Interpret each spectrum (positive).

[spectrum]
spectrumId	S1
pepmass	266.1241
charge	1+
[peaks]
266.1243 (12) [precursor]
250.1016 (12)
249.1183 (2)
249.0978 (100) [C11H13N4O3+ loss of NH3]
248.1137 (19) [C11H14N5O2+ loss of H2O]
231.0873 (3)
222.1067 (9)
221.1030 (76) [C10H13N4O2+ loss of CH3NO]
220.1190 (17) [C10H14N5O+ loss of CH2O2]
204.0766 (9) [C10H10N3O2+ loss of CH6N2O]
177.0847 (2)
176.0816 (16) [C9H10N3O+ loss of C2H6N2O2]
166.0609 (7) [C7H8N3O2+ loss of C4H8N2O]
111.0748 (2)
110.0714 (25) [C5H8N3+ loss of C6H8N2O3]
84.0447 (2)
Assignment: Ion C11H16N5O3+, likely [M+H]+ of C11H15N5O3; structure open. Class: Carboxylic acids and derivatives. Estimated probability 0.93. RT 361 s. Collision energy 30.
Structure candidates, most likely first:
NC(=O)CCC1NC(=O)C(Cc2cnc[nH]2)NC1=O as [M+H]+ (in silico): 19%
glutaminylhistidine, NC(=O)CCC(N)C(=O)NC(Cc1cnc[nH]1)C(=O)O as [M+H-H2O]+: 4%
not listed: 77%

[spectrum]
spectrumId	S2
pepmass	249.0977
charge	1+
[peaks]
249.0978 (72) [precursor]
231.0881 (7) [C11H11N4O2+ loss of H2O]
222.1067 (11)
221.1030 (100) [C10H13N4O2+ loss of CO]
220.1190 (45)
204.0765 (15) [C10H10N3O2+ loss of CH3NO]
203.0813 (13)
202.0988 (22)
188.0945 (9)
187.0914 (5)
176.0816 (46) [C9H10N3O+ loss of C2H3NO2]
166.0609 (12) [C7H8N3O2+ loss of C4H5NO]
146.0268 (5)
133.0147 (6)
117.1298 (31)
115.0962 (5)
110.0715 (79) [C5H8N3+ loss of C6H5NO3]
100.1035 (46)
84.0449 (7) [C4H6NO+ loss of C7H7N3O2]
83.0609 (6) [C4H7N2+ loss of C7H6N2O3]
72.0815 (29)
70.0658 (26) [C4H8N+ loss of C7H5N3O3]
Assignment: Ion formula C11H13N4O3+; adduct and structure open. This ion alone may not settle the call. Estimated probability 0.97. RT 362 s. Collision energy 30.

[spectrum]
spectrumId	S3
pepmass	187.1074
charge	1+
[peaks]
187.1075 (100) [precursor]
185.0919 (1)
170.0955 (4)
169.0969 (16) [C8H13N2O2+ loss of H2O]
158.0962 (2)
152.0898 (1)
151.0865 (12) [C8H11N2O+ loss of 2 H2O]
142.1054 (1)
142.0862 (5) [C7H12NO2+ loss of CH3NO]
141.1020 (10) [C7H13N2O+ loss of CH2O2]
140.1435 (1)
139.0865 (5) [C7H11N2O+ loss of CH4O2]
125.0712 (1) [C6H9N2O+ loss of C2H6O2]
123.0917 (3) [C7H11N2+ loss of CH2O2 + H2O]
117.0740 (2)
116.0707 (28) [C5H10NO2+ loss of C3H5NO]
110.0796 (1)
109.0762 (16) [C6H9N2+ loss of C2H6O3]
95.0607 (4) [C5H7N2+ loss of C3H8O3]
84.0813 (9) [C5H10N+ loss of C3H5NO3]
72.0814 (1)
70.0659 (6) [C4H8N+ loss of C4H7NO3]
Assignment: Ion formula C8H15N2O3+; adduct and structure open. Estimated probability 0.99. RT 369 s. Collision energy 30.

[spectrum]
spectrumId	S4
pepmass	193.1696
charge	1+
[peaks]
193.1696 (100) [precursor]
165.0770 (1)
148.0335 (4)
148.0226 (3)
147.0803 (1)
147.0302 (3)
146.0268 (8)
145.1053 (1)
135.0438 (2)
130.0497 (1)
124.0950 (2)
123.0917 (31) [C7H11N2+ loss of C5H10]
123.0111 (3)
118.0322 (10)
114.0825 (1)
109.0762 (4) [C6H9N2+ loss of C6H12]
100.0218 (1)
87.0445 (4)
72.0815 (7) [C4H10N+ loss of C8H11N]
71.0862 (7) [C5H11+ loss of C7H10N2]
70.0658 (1)
58.0660 (1)
Assignment: Ion formula C12H21N2+; adduct and structure open. Estimated probability 0.96. RT 370 s. Collision energy 30.

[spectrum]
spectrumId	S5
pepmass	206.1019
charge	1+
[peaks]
206.1024 (28) [precursor]
204.1338 (28)
190.0712 (100) [C7H12NO5+ loss of CH4]
188.0915 (37) [C8H14NO4+ loss of H2O]
188.0702 (31)
179.0924 (27) [C7H15O5+ loss of HCN]
159.1130 (22)
146.0808 (15) [C6H12NO3+ loss of C2H4O2]
146.0597 (15)
146.0268 (38)
143.1169 (33)
142.1135 (56)
120.0808 (22)
118.0322 (15)
116.0708 (24) [C5H10NO2+ loss of C3H6O3]
101.0171 (21)
90.0555 (17) [C3H8NO2+ loss of C5H8O3]
86.0605 (15) [C4H8NO+ loss of C4H8O4]
84.0813 (52) [C5H10N+ loss of C3H6O5]
72.0814 (30) [C4H10N+ loss of C4H6O5]
70.0658 (24) [C4H8N+ loss of C4H8O5]
60.0816 (32) [C3H10N+ loss of C5H6O5]
Assignment: Ion formula C8H16NO5+; adduct and structure open. Estimated probability 0.93. RT 378 s. Collision energy 30.

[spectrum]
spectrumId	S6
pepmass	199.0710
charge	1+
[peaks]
199.0710 (43) [precursor]
182.0834 (3)
181.0604 (11) [C8H9N2O3+ loss of H2O]
180.0763 (2)
172.0795 (5)
171.0761 (56) [C7H11N2O3+ loss of CO]
169.0605 (10) [C7H9N2O3+ loss of CH2O]
156.0766 (20)
154.0883 (14)
154.0496 (13) [C7H8NO3+ loss of CH3NO]
153.0657 (10) [C7H9N2O2+ loss of CH2O2]
152.0816 (6)
143.0814 (2)
141.0656 (4)
127.0582 (7)
126.0549 (100) [C6H8NO2+ loss of C2H3NO2]
125.0709 (4)
111.0554 (2)
110.0714 (28)
98.0603 (6) [C5H8NO+ loss of C3H3NO3]
84.0449 (35) [C4H6NO+ loss of C4H5NO3]
60.0452 (57) [C2H6NO+ loss of C6H5NO3]
Assignment: Ion formula C8H11N2O4+; adduct and structure open. Estimated probability 1.00. RT 379 s. Collision energy 30.

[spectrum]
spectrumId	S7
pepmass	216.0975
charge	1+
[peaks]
216.0975 (1) [precursor]
200.0746 (9)
199.0710 (100) [C8H11N2O4+ loss of NH3]
181.0604 (2)
172.0793 (2)
171.0762 (24) [C7H11N2O3+ loss of CH3NO]
169.0605 (5) [C7H9N2O3+ loss of CH5NO]
158.0268 (2)
154.0497 (7) [C7H8NO3+ loss of CH6N2O]
153.0656 (1)
144.0806 (8)
141.0003 (3)
127.0583 (2)
126.0549 (27) [C6H8NO2+ loss of C2H6N2O2]
116.0707 (2)
84.0448 (4) [C4H6NO+ loss of C4H8N2O3]
70.0658 (2)
60.0452 (9) [C2H6NO+ loss of C6H8N2O3]
Assignment: Ion formula C8H14N3O4+; adduct and structure open. Class: Carboxylic acids and derivatives. Estimated probability 1.00. RT 383 s. Collision energy 30.

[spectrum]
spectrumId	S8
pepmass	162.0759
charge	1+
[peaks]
160.1330 (66)
160.0967 (21)
160.0425 (8)
146.0269 (10)
145.0789 (12)
144.0654 (41) [C6H10NO3+ loss of H2O]
144.0386 (9)
120.0656 (86) [C4H10NO3+ loss of C2H2O]
117.0474 (10)
116.0707 (59) [C5H10NO2+ loss of CH2O2]
116.0166 (55)
114.0374 (13)
105.0008 (10)
102.0553 (100) [C4H8NO2+ loss of C2H4O2]
101.0600 (15) [C5H9O2+ loss of CH3NO2]
100.0219 (20)
98.0604 (22) [C5H8NO+ loss of CH2O2 + H2O]
84.0813 (12) [C5H10N+ loss of CH2O4]
76.0948 (8)
74.0607 (49) [C3H8NO+ loss of C3H4O3]
70.0295 (16) [C3H4NO+ loss of C3H8O3]
60.0816 (13) [C3H10N+ loss of C3H2O4]
Assignment: Ion C6H12NO4+, likely [M+H]+ of C6H11NO4; structure open. Class: Carboxylic acids and derivatives. Estimated probability 0.99. RT 383 s. Collision energy 30.

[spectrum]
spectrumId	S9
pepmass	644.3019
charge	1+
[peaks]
430.1706 (7)
413.1445 (9)
399.1656 (12)
302.1129 (9) [C15H16N3O4+]
285.1420 (9)
284.1387 (49) [C16H18N3O2+]
257.1474 (10)
256.1438 (69) [C15H18N3O+]
252.1086 (39)
244.0923 (32) [C9H14N3O5+]
235.0819 (10)
229.1179 (8) [C10H17N2O4+]
228.1337 (7) [C10H18N3O3+]
226.1182 (18) [C10H16N3O3+]
216.0976 (6) [C8H14N3O4+]
198.0868 (6) [C8H12N3O3+]
159.0914 (25) [C10H11N2+]
133.0607 (14) [C4H9N2O3+]
129.0658 (7) [C5H9N2O2+]
125.0709 (69) [C6H9N2O+]
71.0691 (6)
70.0658 (100) [C4H8N+]
Assignment: Ion C30H42N7O9+, likely [M+H]+ of C30H41N7O9; structure open. Class: Polypeptides. Estimated probability 0.98. RT 385 s. Collision energy 30.
Structure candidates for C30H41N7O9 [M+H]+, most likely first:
CC(C)C(NC(=O)C(CCC(N)=O)NC(=O)C(CC(=O)O)NC(=O)C(Cc1c[nH]c2ccccc12)NC(=O)C1CCCN1)C(=O)O (in silico): 19%
not listed: 81%

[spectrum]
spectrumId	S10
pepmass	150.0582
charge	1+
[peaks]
150.0582 (17) [precursor]
148.0426 (3)
134.0351 (5)
133.0317 (57) [C5H9O2S+ loss of NH3]
120.0115 (1)
105.0564 (8)
104.0531 (100) [C4H10NS+ loss of CH2O2]
102.0552 (23) [C4H8NO2+ loss of CH4S]
102.0375 (3)
87.0268 (5) [C4H7S+ loss of CH5NO2]
85.0289 (1) [C4H5O2+ loss of CH7NS]
84.0449 (2) [C4H6NO+ loss of CH6OS]
74.0607 (5) [C3H8NO+ loss of C2H4OS]
74.0243 (4) [C2H4NO2+ loss of C3H8S]
74.0065 (1)
61.0114 (18) [C2H5S+ loss of C3H7NO2]
57.0537 (2)
56.0503 (56) [C3H6N+ loss of C2H6O2S]
Assignment: [M+H]+ of Methionine (C5H11NO2S); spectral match. CSCCC(N)C(=O)O. (Carboxylic acids and derivatives). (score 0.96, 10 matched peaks). RT 386 s. Collision energy 30.

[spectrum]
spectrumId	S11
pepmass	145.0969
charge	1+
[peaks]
145.0969 (35) [precursor]
129.0753 (17)
128.0720 (30)
127.0687 (6)
118.0652 (6)
105.0007 (15)
102.0552 (60) [C4H8NO2+ loss of C2H5N]
100.1123 (9)
100.1034 (6)
100.0953 (13)
100.0759 (7) [C5H10NO+ loss of CH3NO]
100.0218 (60)
99.0920 (100) [C5H11N2+ loss of CH2O2]
98.0604 (19) [C5H8NO+ loss of CH5NO]
87.0445 (26) [C4H7O2+ loss of C2H6N2]
86.9904 (8)
75.0269 (7)
74.0607 (11) [C3H8NO+ loss of C3H5NO]
74.0243 (36) [C2H4NO2+ loss of C4H9N]
72.0814 (39) [C4H10N+ loss of C2H3NO2]
61.0114 (6)
60.0816 (17) [C3H10N+ loss of C3H3NO2]
Assignment: Ion C6H13N2O2+, likely [M+H]+ of C6H12N2O2; structure open. Class: Carboxylic acids and derivatives. Estimated probability 0.91. RT 389 s. Collision energy 30.

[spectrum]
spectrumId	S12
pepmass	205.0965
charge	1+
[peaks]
205.0974 (4) [precursor]
190.0709 (3)
189.0741 (13)
188.0703 (100) [C11H10NO2+ loss of NH3]
167.0812 (3)
159.0914 (7) [C10H11N2+ loss of CH2O2]
147.0630 (5)
146.0598 (43) [C9H8NO+ loss of C2H5NO]
146.0268 (13)
144.0806 (7) [C10H10N+ loss of CH3NO2]
143.1169 (5)
142.1135 (9)
132.0806 (3) [C9H10N+ loss of C2H3NO2]
116.0892 (3)
116.0707 (4)
114.0823 (5)
101.0171 (6)
100.0218 (4)
84.0813 (9)
72.0814 (3)
70.0658 (6)
60.0816 (13)
Assignment: [M+H]+ of C11H12N2O2. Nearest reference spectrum Tryptophan, NC(Cc1c[nH]c2ccccc12)C(=O)O; the fit is partial, so an isomer is as likely. The spectrum does not separate it from O=C(O)CNCc1c[nH]c2ccccc12. (Indoles and derivatives). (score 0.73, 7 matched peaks). RT 389 s. Collision energy 30.

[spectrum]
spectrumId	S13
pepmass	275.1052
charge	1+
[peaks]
275.1054 (9) [precursor]
231.1051 (2)
231.0972 (2)
230.1038 (13)
229.1002 (100) [C10H17N2O2S+ loss of CH2O2]
227.0844 (3)
171.0220 (3)
160.0299 (8)
145.1051 (4)
144.1018 (34) [C7H14NO2+ loss of C4H5NO2S]
133.0147 (3)
132.0113 (70) [C4H6NO2S+ loss of C7H13NO2]
125.0710 (7) [C6H9N2O+ loss of C5H10O3S]
123.0792 (6)
116.1071 (9) [C6H14NO+ loss of C5H5NO3S]
100.0218 (4)
99.1001 (2)
98.0968 (30) [C6H12N+ loss of C5H7NO4S]
88.0398 (23) [C3H6NO2+ loss of C8H13NO2S]
86.0969 (3)
86.0064 (10) [C3H4NS+ loss of C8H15NO4]
70.0659 (2)
Assignment: Ion formula probably C11H19N2O4S+. This ion alone may not settle the call. Estimated probability 0.83. RT 390 s. Collision energy 30.

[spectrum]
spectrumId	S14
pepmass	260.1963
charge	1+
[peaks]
260.1964 (34) [precursor]
241.1180 (7)
232.0712 (15)
223.1074 (16)
213.1231 (30)
197.1646 (28) [C11H21N2O+ loss of CH5NO2]
178.0861 (12)
148.1160 (6)
147.1126 (100) [C6H15N2O2+ loss of C6H11NO]
146.0269 (24)
136.0756 (8) [C8H10NO+ loss of C4H16N2O2]
132.0113 (6)
130.0862 (35) [C6H12NO2+ loss of C6H14N2O]
130.0499 (45) [C5H8NO3+ loss of C7H18N2]
129.1022 (13) [C6H13N2O+ loss of C6H13NO2]
125.0710 (16) [C6H9N2O+ loss of C6H17NO2]
115.0867 (37) [C5H11N2O+ loss of C7H15NO2]
100.0219 (12)
86.0969 (79) [C5H12N+ loss of C7H14N2O3]
84.0813 (57) [C5H10N+ loss of C7H16N2O3]
84.0449 (10) [C4H6NO+ loss of C8H20N2O2]
70.0659 (23) [C4H8N+ loss of C8H18N2O3]
Assignment: Ion C12H26N3O3+, likely [M+H]+ of C12H25N3O3; structure open. Class: Carboxylic acids and derivatives. Estimated probability 0.98. RT 390 s. Collision energy 30.

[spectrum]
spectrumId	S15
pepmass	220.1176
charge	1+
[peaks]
220.1180 (24) [precursor]
218.0573 (30)
202.0491 (13)
202.0165 (50)
175.1159 (9)
175.0862 (61)
174.1122 (100) [C8H16NO3+ loss of CH2O2]
158.0595 (8)
146.0597 (9)
134.0269 (11)
130.0862 (14) [C6H12NO2+ loss of C3H6O3]
128.1070 (9) [C7H14NO+ loss of C2H4O4]
118.0863 (10) [C5H12NO2+ loss of C4H6O3]
116.0707 (8) [C5H10NO2+ loss of C4H8O3]
86.0605 (17) [C4H8NO+ loss of C5H10O4]
84.0813 (14) [C5H10N+ loss of C4H8O5]
74.0607 (22) [C3H8NO+ loss of C6H10O4]
72.0814 (39) [C4H10N+ loss of C5H8O5]
71.0691 (9)
70.0658 (32) [C4H8N+ loss of C5H10O5]
57.0707 (8) [C4H9+ loss of C5H9NO5]
56.0503 (36) [C3H6N+ loss of C6H12O5]
Assignment: Ion C9H18NO5+, likely [M+H]+ of C9H17NO5; structure open. Class: Carboxylic acids and derivatives. Estimated probability 0.98. RT 391 s. Collision energy 30.
Structure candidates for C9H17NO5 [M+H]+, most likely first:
CC(C)C(NC(C(=O)O)C(C)O)C(=O)O: 20%
not listed: 80%

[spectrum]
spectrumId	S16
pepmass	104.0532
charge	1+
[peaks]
104.0531 (1) [precursor]
102.1280 (2)
102.0552 (2)
102.0375 (9)
84.0449 (1)
75.0099 (1)
74.0607 (1)
74.0243 (2)
74.0065 (7) [C2H4NS+ loss of C2H6]
72.0451 (1)
62.0148 (4)
61.0115 (100) [C2H5S+ loss of C2H5N]
58.0660 (6) [C3H8N+ loss of CH2S]
57.0537 (3)
56.0503 (51) [C3H6N+ loss of CH4S]
Assignment: Ion C4H10NS+, likely [M+H]+ of C4H9NS; structure open. Estimated probability 1.00. RT 392 s. Collision energy 30.

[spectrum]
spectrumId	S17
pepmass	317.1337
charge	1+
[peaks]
203.1132 (3)
201.1231 (3)
196.1077 (1)
172.0967 (3)
170.0810 (1)
156.0588 (3)
149.0636 (6)
148.0602 (100) [C5H10NO4+ loss of C8H11NO3]
143.0894 (8)
142.0861 (97) [C7H12NO2+ loss of C6H9NO5]
131.0531 (3)
130.0498 (63) [C5H8NO3+ loss of C8H13NO4]
122.0713 (5)
114.0915 (5) [C6H12NO+]
110.0715 (1)
103.0585 (2)
102.0552 (60) [C4H8NO2+]
86.0969 (4)
84.0813 (2)
84.0449 (23) [C4H6NO+]
72.0815 (31) [C4H10N+]
70.0658 (4)
Assignment: Ion C13H21N2O7+, likely [M+H]+ of C13H20N2O7; structure open. Class: Carboxylic acids and derivatives. Estimated probability 0.97. RT 392 s. Collision energy 30.
Structure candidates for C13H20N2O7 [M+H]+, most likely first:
CC(=O)C(=O)NC(C(=O)NC(CCC(=O)O)C(=O)O)C(C)C (in silico): 12%
not listed: 88%

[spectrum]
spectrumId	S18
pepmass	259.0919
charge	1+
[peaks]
257.1605 (2)
241.1177 (1)
223.1073 (3)
213.1230 (4)
197.1646 (5)
178.0860 (2)
147.1126 (16)
146.0268 (3)
132.0113 (5)
131.0531 (6)
130.0861 (5) [C6H12NO2+ loss of C4H3NO4]
130.0498 (100) [C5H8NO3+ loss of C5H7NO3]
123.0118 (1)
121.0649 (1)
115.0867 (5) [C5H11N2O+ loss of C5H4O5]
100.0219 (2)
86.0969 (12) [C5H12N+ loss of C5H3NO6]
84.0813 (7) [C5H10N+ loss of C5H5NO6]
84.0449 (18) [C4H6NO+ loss of C6H9NO5]
70.0658 (2)
Assignment: Ion formula C10H15N2O6+; adduct and structure open. Class: Carboxylic acids and derivatives. Estimated probability 1.00. RT 393 s. Collision energy 30.

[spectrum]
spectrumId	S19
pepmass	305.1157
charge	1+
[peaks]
305.1160 (3) [precursor]
259.1105 (5) [C11H19N2O3S+ loss of CH2O2]
200.0372 (6) [C8H10NO3S+ loss of C4H11NO2]
184.9559 (5)
183.9638 (4)
182.9601 (32)
160.0425 (3)
155.1177 (2)
148.0226 (2)
147.0303 (5)
146.0269 (100) [C5H8NO2S+ loss of C7H13NO3]
145.0783 (2)
132.1018 (2)
120.0114 (4)
112.9350 (1)
110.9393 (6)
105.0007 (3)
102.9852 (1)
100.0218 (8) [C4H6NS+]
88.0398 (6) [C3H6NO2+]
86.0969 (6) [C5H12N+]
72.0815 (2)
Assignment: Ion C12H21N2O5S+, likely [M+H]+ of C12H20N2O5S; structure open. Class: Carboxylic acids and derivatives. Estimated probability 0.94. RT 394 s. Collision energy 30.

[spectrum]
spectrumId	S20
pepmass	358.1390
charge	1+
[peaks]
358.1393 (10) [precursor]
295.1071 (4) [C17H15N2O3+ loss of CH5NO2]
286.1267 (8)
285.1228 (46) [C16H17N2O3+ loss of C2H3NO2]
238.0528 (5)
230.1004 (10)
229.0968 (67) [C13H13N2O2+ loss of C5H7NO3]
194.0667 (8)
188.0704 (5) [C11H10NO2+ loss of C7H10N2O3]
183.1489 (4)
183.0915 (19) [C12H11N2+ loss of C6H9NO5]
170.0598 (4)
168.0805 (8) [C12H10N+ loss of C6H10N2O5]
164.0285 (6)
157.0839 (12)
156.0806 (100) [C11H10N+]
129.1022 (5) [C6H13N2O+]
116.0707 (10) [C5H10NO2+]
86.0969 (7) [C5H12N+]
84.0813 (4) [C5H10N+]
72.0815 (6) [C4H10N+]
70.0658 (11) [C4H8N+]
Assignment: Ion formula probably C18H20N3O5+. Estimated probability 0.68. RT 396 s. Collision energy 30.

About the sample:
Source: Mus musculus gut microbiota
Mass spectrometer: Thermo Q Exactive Orbitrap
Study design: Fecal microbiota from mice were cultured anaerobically with 13C-labelled inulin or 13C-cellulose to trace fiber-derived metabolites. The design pairs each mouse sample across the two fibers, and the culture medium was analysed by stable isotope-resolved metabolomics.
This injection: method: HILIC positive mode; treatment: 13C-inulin; time: 24 h; material: culture medium of fecal microbiota; dose: 4 g/L
Study: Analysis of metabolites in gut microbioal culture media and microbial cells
